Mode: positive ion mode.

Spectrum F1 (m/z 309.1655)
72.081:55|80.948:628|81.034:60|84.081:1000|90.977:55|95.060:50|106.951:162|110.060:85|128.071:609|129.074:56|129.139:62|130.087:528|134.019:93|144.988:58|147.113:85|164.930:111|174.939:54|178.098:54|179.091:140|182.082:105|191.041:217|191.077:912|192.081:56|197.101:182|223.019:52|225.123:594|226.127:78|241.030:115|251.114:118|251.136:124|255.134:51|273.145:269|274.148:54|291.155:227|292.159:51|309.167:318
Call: Likely formula C12H24N2O7 ([M+H]+, ion C12H25N2O7+). Estimated probability 0.98. RT 13 s.
Peak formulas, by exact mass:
309.167 C12H25N2O7+ precursor
291.155 C12H23N2O6+ loss of H2O
273.145 C12H21N2O5+ loss of 2 H2O
255.134 C12H19N2O4+ loss of 3 H2O
225.123 C11H17N2O3+ loss of CH8O4
182.082 C9H12NO3+
147.113 C6H15N2O2+
144.988 C3HN2O5+
130.087 C6H12NO2+
129.139 C7H17N2+
128.071 C6H10NO2+
110.060 C6H8NO+
95.060 C5H7N2+
84.081 C5H10N+
81.034 C5H5O+
72.081 C4H10N+
Candidates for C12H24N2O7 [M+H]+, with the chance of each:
0.39 fructosyl-lysine, NC(CCCCNCC(=O)C(O)C(O)C(O)CO)C(=O)O
0.03 NCCCCC(NCC(=O)C(O)C(O)C(O)CO)C(=O)O
0.58 none of these

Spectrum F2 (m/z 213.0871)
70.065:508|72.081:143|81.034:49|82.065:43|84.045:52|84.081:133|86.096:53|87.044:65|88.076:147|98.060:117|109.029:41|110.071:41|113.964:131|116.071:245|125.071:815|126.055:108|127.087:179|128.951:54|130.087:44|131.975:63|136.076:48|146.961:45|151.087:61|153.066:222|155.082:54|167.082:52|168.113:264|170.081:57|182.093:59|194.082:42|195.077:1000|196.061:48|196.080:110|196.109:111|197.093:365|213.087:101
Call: Likely formula C9H12N2O4 ([M+H]+, ion C9H13N2O4+). Class: Carboxylic acids and derivatives. Estimated probability 0.96. RT 26 s.
Peak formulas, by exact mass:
213.087 C9H13N2O4+ precursor
196.061 C9H10NO4+ loss of NH3
195.077 C9H11N2O3+ loss of H2O
170.081 C8H12NO3+ loss of HNCO
167.082 C8H11N2O2+ loss of CH2O2
155.082 C7H11N2O2+ loss of C2H2O2
153.066 C7H9N2O2+ loss of C2H4O2
151.087 C8H11N2O+ loss of CH2O3
136.076 C8H10NO+ loss of CH3NO3
130.087 C6H12NO2+ loss of C3HNO2
127.087 C6H11N2O+ loss of C3H2O3
126.055 C6H8NO2+ loss of C3H5NO2
125.071 C6H9N2O+ loss of C3H4O3
116.071 C5H10NO2+ loss of C4H3NO2
109.029 C6H5O2+
98.060 C5H8NO+
88.076 C4H10NO+
87.044 C4H7O2+
84.081 C5H10N+
84.045 C4H6NO+
82.065 C5H8N+
81.034 C5H5O+
72.081 C4H10N+
70.065 C4H8N+
Candidates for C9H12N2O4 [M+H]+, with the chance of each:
0.19 O=C(O)CC1NC(=O)C2CCCN2C1=O
0.81 none of these

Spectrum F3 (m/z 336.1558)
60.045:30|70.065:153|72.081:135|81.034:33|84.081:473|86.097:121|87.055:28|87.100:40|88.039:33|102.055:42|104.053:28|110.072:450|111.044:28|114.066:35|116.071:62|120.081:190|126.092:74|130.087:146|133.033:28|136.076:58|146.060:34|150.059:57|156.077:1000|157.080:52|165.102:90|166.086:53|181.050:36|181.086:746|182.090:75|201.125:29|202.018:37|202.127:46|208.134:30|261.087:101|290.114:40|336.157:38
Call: Likely formula C16H21N3O5 ([M+H]+, ion C16H22N3O5+). Class: Carboxylic acids and derivatives. Estimated probability 0.94. RT 33 s.
Peak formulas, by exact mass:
336.157 C16H22N3O5+ precursor
290.114 C14H16N3O4+ loss of C2H6O
261.087 C13H13N2O4+ loss of C3H9NO
181.086 C10H13O3+
166.086 C9H12NO2+
165.102 C9H13N2O+
156.077 C6H10N3O2+
136.076 C8H10NO+
130.087 C6H12NO2+
126.092 C7H12NO+
120.081 C8H10N+
116.071 C5H10NO2+
110.072 C5H8N3+
102.055 C4H8NO2+
86.097 C5H12N+
84.081 C5H10N+
72.081 C4H10N+
70.065 C4H8N+
Candidates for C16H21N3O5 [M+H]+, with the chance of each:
0.15 COc1cc(C(C)NC(Cc2cnc[nH]2)C(=O)O)cc(OC)c1O (in silico)
0.85 none of these

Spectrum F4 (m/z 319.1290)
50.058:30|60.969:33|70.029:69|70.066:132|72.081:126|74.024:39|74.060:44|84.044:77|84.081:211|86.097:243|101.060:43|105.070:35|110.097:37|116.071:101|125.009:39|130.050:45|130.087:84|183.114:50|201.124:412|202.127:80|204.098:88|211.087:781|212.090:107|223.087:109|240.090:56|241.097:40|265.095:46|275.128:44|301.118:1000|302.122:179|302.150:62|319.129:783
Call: Likely formula C16H18N2O5 ([M+H]+, ion C16H19N2O5+). Estimated probability 0.77. RT 41 s.
Peak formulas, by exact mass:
319.129 C16H19N2O5+ precursor
301.118 C16H17N2O4+ loss of H2O
241.097 C14H13N2O2+ loss of C2H6O3
223.087 C14H11N2O+ loss of C2H8O4
211.087 C13H11N2O+
183.114 C9H15N2O2+
130.087 C6H12NO2+
130.050 C5H8NO3+
116.071 C5H10NO2+
101.060 C5H9O2+
86.097 C5H12N+
84.081 C5H10N+
84.044 C4H6NO+
74.060 C3H8NO+
72.081 C4H10N+
70.066 C4H8N+
70.029 C3H4NO+
Candidates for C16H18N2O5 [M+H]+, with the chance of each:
0.11 1-(9H-pyrido[3,4-b]indol-1-yl)pentane-1,2,3,4,5-pentol, OCC(O)C(O)C(O)C(O)c1nccc2c1[nH]c1ccccc12 (in silico)
0.06 OCc1cc2c([nH]c3ccccc32)c(C(O)C(O)C(O)CO)n1
0.04 1-(1H-perimidin-2-yl)pentane-1,2,3,4,5-pentol, OCC(O)C(O)C(O)C(O)C1=Nc2cccc3cccc(c23)N1
0.79 none of these

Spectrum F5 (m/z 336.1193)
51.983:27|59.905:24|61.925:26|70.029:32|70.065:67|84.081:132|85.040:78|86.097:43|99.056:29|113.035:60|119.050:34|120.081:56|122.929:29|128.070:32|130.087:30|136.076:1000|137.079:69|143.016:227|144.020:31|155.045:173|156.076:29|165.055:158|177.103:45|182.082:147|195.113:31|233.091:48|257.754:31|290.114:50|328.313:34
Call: Tentative composition C15H18N3O6+. Estimated probability 0.66. RT 45 s.
Peak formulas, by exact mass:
290.114 C14H16N3O4+ loss of CH2O2
182.082 C9H12NO3+
177.103 C10H13N2O+
165.055 C9H9O3+
155.045 C6H7N2O3+
136.076 C8H10NO+
120.081 C8H10N+
113.035 C4H5N2O2+
86.097 C5H12N+
85.040 C3H5N2O+
84.081 C5H10N+
70.065 C4H8N+
Candidates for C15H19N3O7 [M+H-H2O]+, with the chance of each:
0.11 Asp-Gly-Tyr, NC(CC(=O)O)C(=O)NCC(=O)NC(Cc1ccc(O)cc1)C(=O)O
0.89 none of these

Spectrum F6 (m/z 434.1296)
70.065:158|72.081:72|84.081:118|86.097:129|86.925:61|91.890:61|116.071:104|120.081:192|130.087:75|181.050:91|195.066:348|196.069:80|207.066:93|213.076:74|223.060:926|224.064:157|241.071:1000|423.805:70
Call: Ion formula C17H24NO12+; adduct and structure open. Class: Organooxygen compounds. Estimated probability 0.99. RT 115 s.
Peak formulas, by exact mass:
241.071 C11H13O6+
223.060 C11H11O5+
213.076 C10H13O5+
207.066 C11H11O4+
195.066 C10H11O4+
181.050 C9H9O4+

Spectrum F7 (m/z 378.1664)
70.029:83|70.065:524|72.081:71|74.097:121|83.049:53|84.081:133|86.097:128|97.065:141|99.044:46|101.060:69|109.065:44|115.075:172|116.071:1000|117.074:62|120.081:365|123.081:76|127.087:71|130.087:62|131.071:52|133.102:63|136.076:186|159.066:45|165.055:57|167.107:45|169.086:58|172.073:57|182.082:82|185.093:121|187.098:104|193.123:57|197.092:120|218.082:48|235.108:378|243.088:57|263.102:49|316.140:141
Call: Likely formula C18H23N3O6 ([M+H]+, ion C18H24N3O6+). Estimated probability 0.94. RT 146 s.
Peak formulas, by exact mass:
243.088 C11H15O6+
235.108 C12H15N2O3+
218.082 C12H12NO3+
197.092 C9H13N2O3+
193.123 C12H17O2+
187.098 C9H15O4+
185.093 C8H13N2O3+
182.082 C9H12NO3+
169.086 C9H13O3+
167.107 C10H15O2+
165.055 C9H9O3+
159.066 C7H11O4+
136.076 C8H10NO+
133.102 C10H13+
131.071 C6H11O3+
130.087 C6H12NO2+
127.087 C6H11N2O+
120.081 C8H10N+
116.071 C5H10NO2+
115.075 C6H11O2+
109.065 C7H9O+
101.060 C5H9O2+
99.044 C5H7O2+
97.065 C6H9O+
86.097 C5H12N+
84.081 C5H10N+
83.049 C5H7O+
74.097 C4H12N+
72.081 C4H10N+
70.065 C4H8N+
70.029 C3H4NO+
Candidates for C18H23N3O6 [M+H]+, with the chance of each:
0.43 Asp-Phe-Pro, NC(CC(=O)O)C(=O)NC(Cc1ccccc1)C(=O)N1CCCC1C(=O)O
0.57 none of these

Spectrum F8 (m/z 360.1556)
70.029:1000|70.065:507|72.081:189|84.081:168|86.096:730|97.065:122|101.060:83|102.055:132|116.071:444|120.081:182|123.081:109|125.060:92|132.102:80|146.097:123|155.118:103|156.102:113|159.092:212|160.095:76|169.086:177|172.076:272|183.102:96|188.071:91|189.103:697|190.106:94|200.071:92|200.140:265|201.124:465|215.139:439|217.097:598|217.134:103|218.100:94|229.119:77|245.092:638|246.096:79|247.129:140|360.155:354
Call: Ion formula C18H22N3O5+; adduct and structure open. Another ion of the same compound would help confirm this. Estimated probability 0.92. RT 149 s.
Peak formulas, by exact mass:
360.155 C18H22N3O5+ precursor
245.092 C13H13N2O3+
229.119 C10H17N2O4+
217.134 C13H17N2O+
217.097 C12H13N2O2+
201.124 C9H17N2O3+
200.071 C12H10NO2+
189.103 C11H13N2O+
188.071 C11H10NO2+
183.102 C10H15O3+
172.076 C11H10NO+
169.086 C9H13O3+
159.092 C10H11N2+
156.102 C8H14NO2+
155.118 C8H15N2O+
146.097 C10H12N+
132.102 C6H14NO2+
125.060 C7H9O2+
120.081 C8H10N+
116.071 C5H10NO2+
102.055 C4H8NO2+
101.060 C5H9O2+
97.065 C6H9O+
86.096 C5H12N+
84.081 C5H10N+
72.081 C4H10N+
70.065 C4H8N+
70.029 C3H4NO+

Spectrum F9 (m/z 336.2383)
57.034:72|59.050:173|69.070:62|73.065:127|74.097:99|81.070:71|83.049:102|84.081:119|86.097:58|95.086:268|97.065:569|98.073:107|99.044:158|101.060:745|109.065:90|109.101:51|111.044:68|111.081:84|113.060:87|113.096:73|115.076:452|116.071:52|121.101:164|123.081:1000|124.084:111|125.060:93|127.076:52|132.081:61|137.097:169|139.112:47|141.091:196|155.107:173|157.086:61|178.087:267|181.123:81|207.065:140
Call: Ion formula C16H34NO6+; adduct and structure open. Estimated probability 0.94. RT 151 s.
Peak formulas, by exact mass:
181.123 C11H17O2+
178.087 C10H12NO2+
157.086 C8H13O3+
155.107 C9H15O2+
141.091 C8H13O2+
139.112 C9H15O+
137.097 C9H13O+
127.076 C7H11O2+
125.060 C7H9O2+
121.101 C9H13+
115.076 C6H11O2+
113.096 C7H13O+
113.060 C6H9O2+
111.081 C7H11O+
111.044 C6H7O2+
109.101 C8H13+
109.065 C7H9O+
101.060 C5H9O2+
99.044 C5H7O2+
97.065 C6H9O+
95.086 C7H11+
83.049 C5H7O+
81.070 C6H9+
73.065 C4H9O+
69.070 C5H9+
59.050 C3H7O+
57.034 C3H5O+

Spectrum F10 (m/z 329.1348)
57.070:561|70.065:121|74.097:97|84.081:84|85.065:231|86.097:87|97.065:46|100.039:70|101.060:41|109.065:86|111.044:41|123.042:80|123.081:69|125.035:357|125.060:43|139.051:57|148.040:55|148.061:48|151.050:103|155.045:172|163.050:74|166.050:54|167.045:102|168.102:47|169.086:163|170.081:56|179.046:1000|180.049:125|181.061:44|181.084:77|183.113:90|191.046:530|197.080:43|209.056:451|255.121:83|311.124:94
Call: Likely formula C14H20N2O7 ([M+H]+, ion C14H21N2O7+). Estimated probability 0.96. RT 158 s.
Peak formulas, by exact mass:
311.124 C14H19N2O6+ loss of H2O
209.056 C9H9N2O4+
183.113 C9H15N2O2+
181.061 C8H9N2O3+
179.046 C8H7N2O3+
170.081 C8H12NO3+
169.086 C9H13O3+
168.102 C9H14NO2+
167.045 C7H7N2O3+
166.050 C8H8NO3+
163.050 C8H7N2O2+
155.045 C6H7N2O3+
151.050 C7H7N2O2+
148.061 C5H10NO4+
148.040 C8H6NO2+
139.051 C6H7N2O2+
125.060 C7H9O2+
125.035 C5H5N2O2+
111.044 C6H7O2+
109.065 C7H9O+
101.060 C5H9O2+
100.039 C4H6NO2+
97.065 C6H9O+
86.097 C5H12N+
85.065 C5H9O+
84.081 C5H10N+
74.097 C4H12N+
70.065 C4H8N+
57.070 C4H9+

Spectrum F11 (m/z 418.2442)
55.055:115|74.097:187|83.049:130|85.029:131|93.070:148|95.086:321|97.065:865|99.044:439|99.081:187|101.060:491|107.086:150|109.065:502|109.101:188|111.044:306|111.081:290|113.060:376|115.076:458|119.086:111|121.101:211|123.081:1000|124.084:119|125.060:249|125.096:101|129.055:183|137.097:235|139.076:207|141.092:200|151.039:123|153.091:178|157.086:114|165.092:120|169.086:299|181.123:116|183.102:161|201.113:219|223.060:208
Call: Tentative composition C20H36NO8+. Estimated probability 0.80. RT 198 s.
Peak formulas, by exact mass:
223.060 C11H11O5+
201.113 C10H17O4+
183.102 C10H15O3+
181.123 C11H17O2+
169.086 C9H13O3+
165.092 C10H13O2+
157.086 C8H13O3+
153.091 C9H13O2+
151.039 C8H7O3+
141.092 C8H13O2+
139.076 C8H11O2+
137.097 C9H13O+
129.055 C6H9O3+
125.096 C8H13O+
125.060 C7H9O2+
121.101 C9H13+
119.086 C9H11+
115.076 C6H11O2+
113.060 C6H9O2+
111.081 C7H11O+
111.044 C6H7O2+
109.101 C8H13+
109.065 C7H9O+
107.086 C8H11+
101.060 C5H9O2+
99.081 C6H11O+
99.044 C5H7O2+
97.065 C6H9O+
95.086 C7H11+
93.070 C7H9+
85.029 C4H5O2+
83.049 C5H7O+
55.055 C4H7+

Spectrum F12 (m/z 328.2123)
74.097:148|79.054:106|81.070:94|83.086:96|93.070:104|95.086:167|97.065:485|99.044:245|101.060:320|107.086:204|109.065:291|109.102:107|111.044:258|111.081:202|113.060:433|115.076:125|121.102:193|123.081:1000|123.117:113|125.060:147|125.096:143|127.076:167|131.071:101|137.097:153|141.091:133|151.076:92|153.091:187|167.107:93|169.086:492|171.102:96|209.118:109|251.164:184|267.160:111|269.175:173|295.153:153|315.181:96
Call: Ion formula C17H30NO5+; adduct and structure open. Estimated probability 0.91. RT 198 s.
Peak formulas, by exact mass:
269.175 C15H25O4+ loss of C2H5NO
267.160 C15H23O4+ loss of C2H7NO
251.164 C15H23O3+ loss of C2H7NO2
209.118 C12H17O3+
171.102 C9H15O3+
169.086 C9H13O3+
167.107 C10H15O2+
153.091 C9H13O2+
151.076 C9H11O2+
141.091 C8H13O2+
137.097 C9H13O+
131.071 C6H11O3+
127.076 C7H11O2+
125.096 C8H13O+
125.060 C7H9O2+
123.117 C9H15+
121.102 C9H13+
115.076 C6H11O2+
113.060 C6H9O2+
111.081 C7H11O+
111.044 C6H7O2+
109.102 C8H13+
109.065 C7H9O+
107.086 C8H11+
101.060 C5H9O2+
99.044 C5H7O2+
97.065 C6H9O+
95.086 C7H11+
93.070 C7H9+
83.086 C6H11+
81.070 C6H9+
79.054 C6H7+

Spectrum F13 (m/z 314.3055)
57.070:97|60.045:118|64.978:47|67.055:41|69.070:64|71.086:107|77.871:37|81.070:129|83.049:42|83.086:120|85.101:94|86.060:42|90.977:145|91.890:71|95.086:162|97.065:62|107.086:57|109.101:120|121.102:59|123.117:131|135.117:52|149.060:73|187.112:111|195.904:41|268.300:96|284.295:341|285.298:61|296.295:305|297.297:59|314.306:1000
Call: Ion formula C19H40NO2+; adduct and structure open. Estimated probability 1.00. RT 312 s.
Peak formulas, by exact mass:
314.306 C19H40NO2+ precursor
296.295 C19H38NO+ loss of H2O
284.295 C18H38NO+ loss of CH2O
268.300 C18H38N+ loss of CH2O2
135.117 C10H15+
123.117 C9H15+
121.102 C9H13+
109.101 C8H13+
107.086 C8H11+
97.065 C6H9O+
95.086 C7H11+
86.060 C4H8NO+
85.101 C6H13+
83.086 C6H11+
83.049 C5H7O+
81.070 C6H9+
71.086 C5H11+
69.070 C5H9+
67.055 C5H7+
60.045 C2H6NO+
57.070 C4H9+
Candidates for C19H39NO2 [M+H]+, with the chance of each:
0.10 2-amino-1-hydroxynonadecan-3-one, CCCCCCCCCCCCCCCCC(=O)C(N)CO
0.90 none of these

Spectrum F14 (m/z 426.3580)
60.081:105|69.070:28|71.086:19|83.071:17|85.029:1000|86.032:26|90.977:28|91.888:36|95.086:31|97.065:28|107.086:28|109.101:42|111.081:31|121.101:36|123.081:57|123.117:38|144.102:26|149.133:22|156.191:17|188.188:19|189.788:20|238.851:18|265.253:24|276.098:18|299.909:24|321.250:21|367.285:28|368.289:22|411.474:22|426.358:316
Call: CAR 18:1, C25H47NO4, [M+H]+; acylcarnitine by its class-specific fragments. RT 325 s.
Peak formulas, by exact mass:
426.358 C25H48NO4+ precursor
109.101 C8H13+
85.029 C4H5O2+
60.081 C3H10N+

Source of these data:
Organism or sample type: Mus musculus
MS platform: Q Exactive
Treatment: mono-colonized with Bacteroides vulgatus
Material: feces
Study: Mono-Colonized GF Reporter Mice
